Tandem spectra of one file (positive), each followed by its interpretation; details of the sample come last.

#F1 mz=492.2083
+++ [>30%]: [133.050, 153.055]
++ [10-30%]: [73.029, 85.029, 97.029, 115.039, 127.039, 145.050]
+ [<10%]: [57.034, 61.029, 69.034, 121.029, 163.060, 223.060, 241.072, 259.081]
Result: Fragments: 153.055 C8H9O3+, 133.050 C5H9O4+. Likely formula C21H30O12 ([M+NH4]+, ion C21H34NO12+). tR 3.9 min.

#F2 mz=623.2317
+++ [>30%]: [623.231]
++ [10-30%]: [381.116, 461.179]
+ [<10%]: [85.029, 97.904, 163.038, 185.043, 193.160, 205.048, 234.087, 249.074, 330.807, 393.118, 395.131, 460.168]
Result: Likely formula C28H40O14 ([M+Na]+, ion C28H40NaO14+). Class: Lignan glycosides. tR 3.9 min.
Ranked candidates for C28H40O14 [M+Na]+: 16% COc1cc(CCCO)cc(OC)c1OC(CO)C(O)c1cc(OC)c(OC2OC(CO)C(O)C(O)C2O)c(OC)c1 (in silico) | 84% not listed

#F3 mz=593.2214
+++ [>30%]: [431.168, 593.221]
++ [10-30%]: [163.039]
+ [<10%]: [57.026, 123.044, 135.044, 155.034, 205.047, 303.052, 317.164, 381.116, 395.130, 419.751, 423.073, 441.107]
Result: Fragments: 431.168 C21H28NaO8+, 163.039 C9H7O3+. Likely formula C27H38O13 ([M+Na]+, ion C27H38NaO13+). tR 3.7 min.

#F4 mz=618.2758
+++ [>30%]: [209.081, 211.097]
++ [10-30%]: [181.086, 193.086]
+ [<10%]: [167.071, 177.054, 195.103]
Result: Main product ions: 211.097 C11H15O4+, 209.081 C11H13O4+, 193.086 C11H13O3+, 181.086 C10H13O3+, 177.054 C10H9O3+, 167.071 C9H11O3+. Likely formula C28H40O14 ([M+NH4]+, ion C28H44NO14+). Class: Lignan glycosides. tR 4.0 min.
Ranked candidates for C28H40O14 [M+NH4]+: 6% COc1cc(C(OC2OC(CO)C(O)C(O)C2O)C(CO)Oc2c(OC)cc(CCCO)cc2OC)cc(OC)c1O (in silico) | 4% COc1cc(CCCO)cc(OC)c1OC(CO)C(O)c1cc(OC)c(OC2OC(CO)C(O)C(O)C2O)c(OC)c1 (in silico) | 3% COc1cc(C(O)C(COC2OC(CO)C(O)C(O)C2O)Oc2c(OC)cc(CCCO)cc2OC)cc(OC)c1O (in silico) | 87% not listed

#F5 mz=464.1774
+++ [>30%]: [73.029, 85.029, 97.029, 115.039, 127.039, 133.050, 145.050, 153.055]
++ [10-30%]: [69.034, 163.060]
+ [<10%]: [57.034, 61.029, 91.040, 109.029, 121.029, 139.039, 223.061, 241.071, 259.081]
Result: [M+NH4]+, C19H26O12, COC(=O)c1ccccc1OC1OC(COC2OCC(O)C(O)C2O)C(O)C(O)C1O, Gaultherin [level 2] Isomers are not excluded. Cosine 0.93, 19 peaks. tR 3.9 min.

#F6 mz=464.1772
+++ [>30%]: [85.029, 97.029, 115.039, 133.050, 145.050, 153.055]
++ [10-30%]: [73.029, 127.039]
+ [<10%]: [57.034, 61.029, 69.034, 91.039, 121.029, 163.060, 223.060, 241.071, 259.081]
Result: Assigned ions: 153.055 C8H9O3+, 145.050 C6H9O4+, 133.050 C5H9O4+, 115.039 C5H7O3+, 97.029 C5H5O2+, 85.029 C4H5O2+. [M+NH4]+ of Gaultherin (C19H26O12); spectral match. COC(=O)c1ccccc1OC1OC(COC2OCC(O)C(O)C2O)C(O)C(O)C1O No standard was run, so an isomer is possible. tR 3.9 min.

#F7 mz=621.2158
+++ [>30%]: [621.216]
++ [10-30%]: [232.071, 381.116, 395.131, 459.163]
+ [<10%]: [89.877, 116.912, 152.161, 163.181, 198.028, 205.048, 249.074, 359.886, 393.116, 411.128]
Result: Likely formula C28H38O14 ([M+Na]+, ion C28H38NaO14+). tR 3.9 min.
Ranked candidates for C28H38O14 [M+Na]+: 44% COc1cc(C=CCO)cc(OC)c1OC(CO)C(O)c1cc(OC)c(OC2OC(CO)C(O)C(O)C2O)c(OC)c1 | 4% COc1cc(C(O)C(COC2OC(CO)C(O)C(O)C2O)Oc2c(OC)cc(CC=CO)cc2OC)cc(OC)c1O | 4% COc1cc(OC(CO)C(O)c2cc(OC)c(OC3OC(CO)C(O)C(O)C3O)c(OC)c2)c(OC)cc1C=CCO | 48% not listed

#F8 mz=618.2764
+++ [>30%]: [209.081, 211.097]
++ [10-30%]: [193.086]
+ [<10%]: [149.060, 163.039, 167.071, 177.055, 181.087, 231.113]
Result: Fragments: 211.097 C11H15O4+, 209.081 C11H13O4+, 193.086 C11H13O3+. Likely formula C28H40O14 ([M+NH4]+, ion C28H44NO14+). tR 3.9 min.
Ranked candidates for C28H40O14 [M+NH4]+: 6% COc1cc(C(OC2OC(CO)C(O)C(O)C2O)C(CO)Oc2c(OC)cc(CCCO)cc2OC)cc(OC)c1O (in silico) | 4% COc1cc(CCCO)cc(OC)c1OC(CO)C(O)c1cc(OC)c(OC2OC(CO)C(O)C(O)C2O)c(OC)c1 (in silico) | 3% COc1cc(C(O)C(COC2OC(CO)C(O)C(O)C2O)Oc2c(OC)cc(CCCO)cc2OC)cc(OC)c1O (in silico) | 87% not listed

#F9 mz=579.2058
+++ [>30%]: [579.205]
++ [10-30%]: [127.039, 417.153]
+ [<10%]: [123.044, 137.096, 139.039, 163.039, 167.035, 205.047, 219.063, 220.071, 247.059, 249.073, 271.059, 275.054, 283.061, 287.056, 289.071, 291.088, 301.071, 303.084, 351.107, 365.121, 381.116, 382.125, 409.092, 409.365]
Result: Main product ions: 287.056 C15H11O6+, 247.059 C11H12NaO5+, 163.039 C9H7O3+, 139.039 C7H7O3+, 127.039 C6H7O3+, 123.044 C7H7O2+. Likely formula C26H36O13 ([M+Na]+, ion C26H36NaO13+). tR 3.8 min.

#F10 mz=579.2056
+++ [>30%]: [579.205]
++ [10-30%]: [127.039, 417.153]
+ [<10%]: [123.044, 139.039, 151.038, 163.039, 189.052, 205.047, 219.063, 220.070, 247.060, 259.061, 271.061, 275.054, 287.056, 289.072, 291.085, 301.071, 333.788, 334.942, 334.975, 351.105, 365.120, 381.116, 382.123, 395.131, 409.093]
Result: Assigned ions: 287.056 C15H11O6+, 163.039 C9H7O3+, 139.039 C7H7O3+, 127.039 C6H7O3+. Likely formula C26H36O13 ([M+Na]+, ion C26H36NaO13+). tR 3.7 min.

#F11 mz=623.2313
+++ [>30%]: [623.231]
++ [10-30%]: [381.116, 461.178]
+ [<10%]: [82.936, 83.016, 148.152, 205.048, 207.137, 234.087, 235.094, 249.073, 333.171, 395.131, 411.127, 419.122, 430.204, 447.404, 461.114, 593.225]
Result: Fragments: 461.178 C22H30NaO9+, 395.131 C17H24NaO9+. Likely formula C28H40O14 ([M+Na]+, ion C28H40NaO14+). tR 3.9 min.
Ranked candidates for C28H40O14 [M+Na]+: 16% COc1cc(CCCO)cc(OC)c1OC(CO)C(O)c1cc(OC)c(OC2OC(CO)C(O)C(O)C2O)c(OC)c1 (in silico) | 84% not listed

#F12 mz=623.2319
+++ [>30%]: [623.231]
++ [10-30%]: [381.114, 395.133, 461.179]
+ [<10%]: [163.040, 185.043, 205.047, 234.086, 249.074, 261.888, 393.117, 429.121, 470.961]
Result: Fragment formulas: 381.114 C16H22NaO9+, 249.074 C11H14NaO5+, 205.047 C9H10NaO4+. Likely formula C28H40O14 ([M+Na]+, ion C28H40NaO14+). tR 4.0 min.
Ranked candidates for C28H40O14 [M+Na]+: 16% COc1cc(CCCO)cc(OC)c1OC(CO)C(O)c1cc(OC)c(OC2OC(CO)C(O)C(O)C2O)c(OC)c1 (in silico) | 84% not listed

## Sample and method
Organism or sample type: Quercus rubra
Acquired on: Orbitrap Fusion
Study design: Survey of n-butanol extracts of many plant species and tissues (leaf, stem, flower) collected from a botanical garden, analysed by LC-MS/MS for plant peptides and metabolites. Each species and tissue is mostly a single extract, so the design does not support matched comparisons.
Material: leaf
Setting: botanical garden, adult live plants
Project: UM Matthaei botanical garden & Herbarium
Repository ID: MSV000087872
